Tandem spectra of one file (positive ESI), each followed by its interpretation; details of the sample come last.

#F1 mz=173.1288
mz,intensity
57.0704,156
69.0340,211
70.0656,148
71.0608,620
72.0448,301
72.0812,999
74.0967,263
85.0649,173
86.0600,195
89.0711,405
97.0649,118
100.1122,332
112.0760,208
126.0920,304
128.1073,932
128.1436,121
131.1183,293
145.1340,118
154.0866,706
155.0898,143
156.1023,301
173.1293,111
Composition C8H17N2O2+; not identified further. (p = 1.00). RT = 1.1 min.
Annotated peaks: 57.0704 = C4H9+; 69.0340 = C4H5O+; 70.0656 = C4H8N+; 71.0608 = C3H7N2+; 72.0448 = C3H6NO+; 72.0812 = C4H10N+; 74.0967 = C4H12N+ (C4H5NO2 lost); 85.0649 = C5H9O+ (C3H8N2O lost); 86.0600 = C4H8NO+ (C4H9NO lost); 89.0711 = C3H9N2O+ (C5H8O lost); 97.0649 = C6H9O+ (C2H8N2O lost); 100.1122 = C6H14N+ (C2H3NO2 lost); 112.0760 = C6H10NO+ (C2H7NO lost); 126.0920 = C7H12NO+ (CH5NO lost); 128.1073 = C7H14NO+ (CH3NO lost); 131.1183 = C6H15N2O+ (C2H2O lost); 145.1340 = C7H17N2O+ (CO lost); 156.1023 = C8H14NO2+ (NH3 lost); 173.1293 = precursor

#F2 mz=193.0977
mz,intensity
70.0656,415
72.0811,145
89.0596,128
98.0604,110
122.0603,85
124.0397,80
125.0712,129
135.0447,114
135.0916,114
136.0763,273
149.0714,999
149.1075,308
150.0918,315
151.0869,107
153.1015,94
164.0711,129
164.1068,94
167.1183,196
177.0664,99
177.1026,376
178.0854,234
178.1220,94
Composition C10H13N2O2+; not identified further. May be an in-source fragment. (p = 0.90). RT = 1.2 min.
Annotated peaks: 70.0656 = C4H8N+; 72.0811 = C4H10N+; 98.0604 = C5H8NO+ (C5H5NO lost); 122.0603 = C7H8NO+ (C3H5NO lost); 124.0397 = C6H6NO2+ (C4H7N lost); 125.0712 = C6H9N2O+ (C4H4O lost); 135.0447 = C8H7O2+ (C2H6N2 lost); 135.0916 = C8H11N2+ (C2H2O2 lost); 136.0763 = C8H10NO+ (C2H3NO lost); 149.0714 = C8H9N2O+ (C2H4O lost); 149.1075 = C9H13N2+ (CO2 lost); 150.0918 = C9H12NO+ (HNCO lost); 151.0869 = C8H11N2O+ (C2H2O lost); 164.0711 = C9H10NO2+ (CH3N lost); 177.0664 = C9H9N2O2+ (CH4 lost)

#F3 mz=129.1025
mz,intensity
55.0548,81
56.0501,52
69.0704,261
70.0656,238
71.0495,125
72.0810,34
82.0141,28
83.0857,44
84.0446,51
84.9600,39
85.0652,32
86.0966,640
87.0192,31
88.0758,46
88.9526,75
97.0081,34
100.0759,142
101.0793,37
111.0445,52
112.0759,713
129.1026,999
Composition C6H13N2O+; not identified further. (p = 1.00). RT = 1.2 min.
Annotated peaks: 55.0548 = C4H7+ (C2H6N2O lost); 56.0501 = C3H6N+ (C3H7NO lost); 69.0704 = C5H9+ (CH4N2O lost); 70.0656 = C4H8N+ (C2H5NO lost); 71.0495 = C4H7O+ (C2H6N2 lost); 72.0810 = C4H10N+ (C2H3NO lost); 84.0446 = C4H6NO+ (C2H7N lost); 85.0652 = C5H9O+ (CH4N2 lost); 86.0966 = C5H12N+ (HNCO lost); 88.0758 = C4H10NO+ (C2H3N lost); 100.0759 = C5H10NO+ (CH3N lost); 112.0759 = C6H10NO+ (NH3 lost); 129.1026 = precursor

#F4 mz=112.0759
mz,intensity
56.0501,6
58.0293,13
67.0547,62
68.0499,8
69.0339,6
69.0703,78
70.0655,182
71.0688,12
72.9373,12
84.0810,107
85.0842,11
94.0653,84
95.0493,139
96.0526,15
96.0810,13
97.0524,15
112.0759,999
Composition C6H10NO+; not identified further. (p = 1.00). RT = 1.1 min.
Annotated peaks: 58.0293 = C2H4NO+ (C4H6 lost); 67.0547 = C5H7+ (CH3NO lost); 68.0499 = C4H6N+ (C2H4O lost); 69.0703 = C5H9+ (HNCO lost); 70.0655 = C4H8N+ (C2H2O lost); 84.0810 = C5H10N+ (CO lost); 94.0653 = C6H8N+ (H2O lost); 95.0493 = C6H7O+ (NH3 lost); 112.0759 = precursor

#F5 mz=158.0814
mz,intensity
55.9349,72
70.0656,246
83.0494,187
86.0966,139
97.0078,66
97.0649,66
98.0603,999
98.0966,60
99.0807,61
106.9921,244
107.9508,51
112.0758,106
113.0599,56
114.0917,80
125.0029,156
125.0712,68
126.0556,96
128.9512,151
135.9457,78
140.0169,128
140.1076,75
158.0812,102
Composition C7H12NO3+; not identified further. (p = 1.00). RT = 1.0 min.
Annotated peaks: 70.0656 = C4H8N+ (C3H4O3 lost); 83.0494 = C5H7O+ (C2H5NO2 lost); 86.0966 = C5H12N+ (C2O3 lost); 97.0649 = C6H9O+ (CH3NO2 lost); 98.0603 = C5H8NO+ (C2H4O2 lost); 99.0807 = C6H11O+ (CHNO2 lost); 112.0758 = C6H10NO+ (CH2O2 lost); 113.0599 = C6H9O2+ (CH3NO lost); 114.0917 = C6H12NO+ (CO2 lost); 126.0556 = C6H8NO2+ (CH4O lost); 158.0812 = precursor

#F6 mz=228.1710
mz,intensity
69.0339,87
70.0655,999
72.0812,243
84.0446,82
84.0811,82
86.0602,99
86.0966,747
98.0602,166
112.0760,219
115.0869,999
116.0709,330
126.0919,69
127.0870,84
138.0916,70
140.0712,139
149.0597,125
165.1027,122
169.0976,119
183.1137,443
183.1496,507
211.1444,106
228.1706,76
Composition C11H22N3O2+; not identified further. (p = 0.97). RT = 1.0 min.
Annotated peaks: 69.0339 = C4H5O+; 70.0655 = C4H8N+; 72.0812 = C4H10N+; 84.0446 = C4H6NO+; 84.0811 = C5H10N+; 86.0602 = C4H8NO+; 86.0966 = C5H12N+; 98.0602 = C5H8NO+; 112.0760 = C6H10NO+; 115.0869 = C5H11N2O+; 116.0709 = C5H10NO2+; 126.0919 = C7H12NO+; 127.0870 = C6H11N2O+; 138.0916 = C8H12NO+ (C3H10N2O lost); 140.0712 = C7H10NO2+ (C4H12N2 lost); 165.1027 = C9H13N2O+ (C2H9NO lost); 169.0976 = C8H13N2O2+ (C3H9N lost); 183.1137 = C9H15N2O2+ (C2H7N lost); 183.1496 = C10H19N2O+ (CH3NO lost); 211.1444 = C11H19N2O2+ (NH3 lost); 228.1706 = precursor

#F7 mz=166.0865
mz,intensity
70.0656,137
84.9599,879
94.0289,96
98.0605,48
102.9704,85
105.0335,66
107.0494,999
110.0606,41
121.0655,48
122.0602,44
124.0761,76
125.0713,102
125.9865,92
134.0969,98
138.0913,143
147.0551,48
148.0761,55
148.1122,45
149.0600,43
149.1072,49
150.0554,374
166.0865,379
Composition C9H12NO2+; not identified further. (p = 1.00). RT = 1.0 min.
Annotated peaks: 70.0656 = C4H8N+ (C5H4O2 lost); 94.0289 = C5H4NO+ (C4H8O lost); 98.0605 = C5H8NO+ (C4H4O lost); 105.0335 = C7H5O+ (C2H7NO lost); 107.0494 = C7H7O+ (C2H5NO lost); 110.0606 = C6H8NO+ (C3H4O lost); 121.0655 = C8H9O+ (CH3NO lost); 122.0602 = C7H8NO+ (C2H4O lost); 124.0761 = C7H10NO+ (C2H2O lost); 138.0913 = C8H12NO+ (CO lost); 148.0761 = C9H10NO+ (H2O lost); 149.0600 = C9H9O2+ (NH3 lost); 150.0554 = C8H8NO2+ (CH4 lost); 166.0865 = precursor

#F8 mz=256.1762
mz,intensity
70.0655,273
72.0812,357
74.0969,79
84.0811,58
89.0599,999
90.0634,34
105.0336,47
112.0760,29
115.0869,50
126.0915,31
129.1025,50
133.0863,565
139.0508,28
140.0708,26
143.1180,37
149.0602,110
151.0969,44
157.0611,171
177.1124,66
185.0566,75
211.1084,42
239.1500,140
Composition C10H26NO6+; not identified further. Class: Organooxygen compounds. (p = 0.99). RT = 1.0 min.
Annotated peaks: 89.0599 = C4H9O2+; 105.0336 = C7H5O+; 133.0863 = C6H13O3+; 151.0969 = C6H15O4+; 177.1124 = C8H17O4+ (C2H9NO2 lost); 239.1500 = C10H23O6+ (NH3 lost)

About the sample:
Organism: Homo sapiens
Acquired on: Q Exactive
Material: tooth crown (enamel and dentin)
Treatment: hydrogen peroxide bleaching
Method: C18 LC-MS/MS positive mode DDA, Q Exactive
Project: phase 3 300 human teeth samples
Tags: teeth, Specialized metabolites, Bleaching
